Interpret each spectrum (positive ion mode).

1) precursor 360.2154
96.080; 88.3 [C6H10N+],
97.064; 31.2 [C6H9O+],
97.083; 5.0,
107.049; 100.0 [C7H7O+],
108.052; 7.2,
114.091; 75.5 [C6H12NO+],
115.093; 4.2,
131.049; 9.0 [C9H7O+],
133.064; 27.6 [C9H9O+],
145.065; 14.3 [C10H9O+],
159.080; 10.3 [C11H11O+],
201.127; 10.2 [C14H17O+],
211.111; 6.6 [C15H15O+],
229.122; 20.2 [C15H17O2+],
236.165; 5.6 [C14H22NO2+],
246.149; 15.8,
247.134; 4.2,
342.206; 63.8 [C21H28NO3+ loss of H2O],
343.211; 15.2,
344.220; 10.5,
360.217; 5.1 [precursor]
Annotation?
Ion formula C21H30NO4+; adduct and structure open. Eluted at 377 s.

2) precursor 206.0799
115.054; 12.6 [C9H7+ loss of C2H5NO3],
120.044; 8.4 [C7H6NO+ loss of C4H6O2],
130.028; 8.8,
142.065; 10.4 [C10H8N+ loss of CH2O2 + H2O],
170.059; 30.5 [C11H8NO+ loss of 2 H2O],
188.070; 100.0 [C11H10NO2+ loss of H2O],
189.074; 11.8
Which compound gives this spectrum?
Ion C11H12NO3+, likely [M+H]+ of C11H11NO3; structure open. Eluted at 345 s.

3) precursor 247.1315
103.053; 4.8 [C8H7+],
105.069; 27.2 [C8H9+],
107.048; 49.0 [C7H7O+],
107.085; 5.7 [C8H11+],
120.065; 6.7,
120.080; 5.0,
131.049; 16.1 [C9H7O+],
131.085; 7.3 [C10H11+],
132.056; 6.1,
133.064; 100.0 [C9H9O+],
134.067; 6.3,
144.056; 11.4 [C10H8O+•],
145.064; 43.9 [C10H9O+],
146.068; 8.5,
147.079; 6.4 [C10H11O+],
157.064; 17.6 [C11H9O+ loss of C4H10O2],
158.070; 6.1,
159.080; 39.1 [C11H11O+ loss of C4H8O2],
160.083; 4.8,
171.080; 9.2 [C12H11O+ loss of C3H8O2],
173.096; 40.1 [C12H13O+ loss of C3H6O2],
174.099; 4.7,
201.127; 44.8 [C14H17O+ loss of CH2O2],
202.130; 7.6,
211.111; 27.9 [C15H15O+ loss of 2 H2O],
229.122; 28.9 [C15H17O2+ loss of H2O],
245.128; 8.4,
247.133; 28.3
Which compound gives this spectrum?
Ion formula C15H19O3+; adduct and structure open. Eluted at 377 s.

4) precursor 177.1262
91.054; 18.6 [C7H7+ loss of C5H10O],
103.053; 6.0 [C8H7+ loss of C4H10O],
105.070; 3.8 [C8H9+ loss of C4H8O],
116.060; 4.2,
119.085; 9.9 [C9H11+ loss of C3H6O],
130.064; 14.7,
131.085; 25.0 [C10H11+ loss of C2H6O],
149.095; 5.7 [C10H13O+ loss of C2H4],
159.116; 11.9 [C12H15+ loss of H2O],
175.086; 10.3,
177.127; 100.0 [precursor]
What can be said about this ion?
Ion C12H17O+, likely [M+H]+ of C12H16O; structure open. Eluted at 315 s.

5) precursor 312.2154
94.065; 6.4 [C6H8N+],
95.084; 1.8 [C7H11+],
97.065; 1.9 [C6H9O+],
112.039; 4.4 [C5H6NO2+],
122.096; 2.3 [C8H12N+],
124.075; 2.8 [C7H10NO+],
128.143; 6.4 [C8H18N+],
137.059; 2.3 [C8H9O2+],
154.086; 3.7 [C8H12NO2+],
166.086; 2.5 [C9H12NO2+],
167.069; 2.6 [C9H11O3+],
167.143; 6.1 [C11H19O+],
168.140; 4.4,
182.154; 2.0,
184.171; 3.6,
206.190; 5.9 [C14H24N+],
210.150; 7.3,
224.200; 5.9 [C14H26NO+ loss of C3H4O3],
248.201; 2.5 [C16H26NO+ loss of CH2O2 + H2O],
252.195; 5.1 [C15H26NO2+ loss of C2H4O2],
276.195; 6.1 [C17H26NO2+ loss of 2 H2O],
294.207; 24.6 [C17H28NO3+ loss of H2O],
295.208; 3.5,
312.217; 100.0 [precursor]
Which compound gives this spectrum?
Ion formula C17H30NO4+; adduct and structure open. Eluted at 377 s.

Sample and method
Organism or sample type: Burkholderia
Instrument: impact
Sample metadata: time: 48 h; extract: ethyl acetate; medium: LB; strain: Burkholderia thailandensis E264
Dataset: Burkholderia trimethoprim LB
Keywords: Burkholderia, Trimethoprim
